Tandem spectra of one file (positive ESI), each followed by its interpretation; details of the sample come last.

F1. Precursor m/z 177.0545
77.039 = 3
91.055 = 12 C7H7+ (C3H2O3 lost)
93.070 = 36 C7H9+ (C3O3 lost)
95.050 = 4 C6H7O+ (C4H2O2 lost)
103.055 = 2
105.070 = 2
121.065 = 20 C8H9O+ (C2O2 lost)
149.060 = 100 C9H9O2+ (CO lost)
177.055 = 27 precursor
Identity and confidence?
Ion formula C10H9O3+; adduct and structure open. Class: Benzofurans. Confidence 1.00. Eluted at 3.4 min.

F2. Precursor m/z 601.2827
167.070 = 9 C9H11O3+
168.074 = 5
187.076 = 4 C12H11O2+
188.079 = 4
219.102 = 4 C13H15O3+
285.094 = 12 C11H18NaO7+
421.219 = 7 C21H34NaO7+ (C6H12O6 lost)
423.235 = 42 C21H36NaO7+ (C6H10O6 lost)
439.232 = 5 C21H36NaO8+ (C6H10O5 lost)
601.283 = 100 precursor
What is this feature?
Likely formula C27H46O13 ([M+Na]+, ion C27H46NaO13+). Class: Prenol lipids. Confidence 0.98. Eluted at 3.3 min.
Structure candidates for C27H46O13 [M+Na]+, most likely first: CC(=CCOC1OC(CO)C(O)C(O)C1O)CCC=C(C)C(O)CC=C(C)COC1OC(CO)C(O)C(O)C1O (in silico) (13%) | CC(=CC(O)CC(C)=CCOC1OC(CO)C(O)C(O)C1O)CCC=C(C)COC1OC(CO)C(O)C(O)C1O (in silico) (3%) | something else (84%)

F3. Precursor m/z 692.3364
83.086 = 100 C6H11+
85.029 = 46 C4H5O2+
97.029 = 15 C5H5O2+
97.102 = 20 C7H13+
117.070 = 41 C9H9+
127.039 = 25 C6H7O3+
141.018 = 33 C6H5O4+
145.050 = 29 C6H9O4+
157.159 = 50 C10H21O+
175.169 = 42 C10H23O2+
Annotation?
Likely formula C28H50O18 ([M+NH4]+, ion C28H54NO18+). Confidence 0.94. Eluted at 3.4 min.

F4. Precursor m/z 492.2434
85.029 = 16 C4H5O2+
97.029 = 15 C5H5O2+
105.019 = 13 C3H5O4+
107.086 = 55 C8H11+
127.039 = 19 C6H7O3+
131.085 = 13 C10H11+
133.101 = 100 C10H13+
149.132 = 14 C11H17+
173.132 = 49 C13H17+
191.143 = 93 C13H19O+
What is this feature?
Likely formula C22H34O11 ([M+NH4]+, ion C22H38NO11+). Confidence 0.99. Eluted at 3.3 min.

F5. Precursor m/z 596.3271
93.070 = 40 C7H9+
95.086 = 37 C7H11+
107.086 = 45 C8H11+
119.086 = 36 C9H11+
121.101 = 34 C9H13+
145.101 = 86 C11H13+
159.117 = 62 C12H15+
161.133 = 36 C12H17+
201.164 = 100 C15H21+
219.174 = 41 C15H23O+
What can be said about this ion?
Likely formula C27H46O13 ([M+NH4]+, ion C27H50NO13+). Class: Prenol lipids. Confidence 0.99. Eluted at 3.3 min.

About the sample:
Sample origin: Stachytarpheta cayennensis
MS platform: Q Exactive
Method: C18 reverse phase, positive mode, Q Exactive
Material: plant
Latitude and longitude as deposited: 21.63 N, 158.04 W
Extract: methanol-water (4:1)
Project: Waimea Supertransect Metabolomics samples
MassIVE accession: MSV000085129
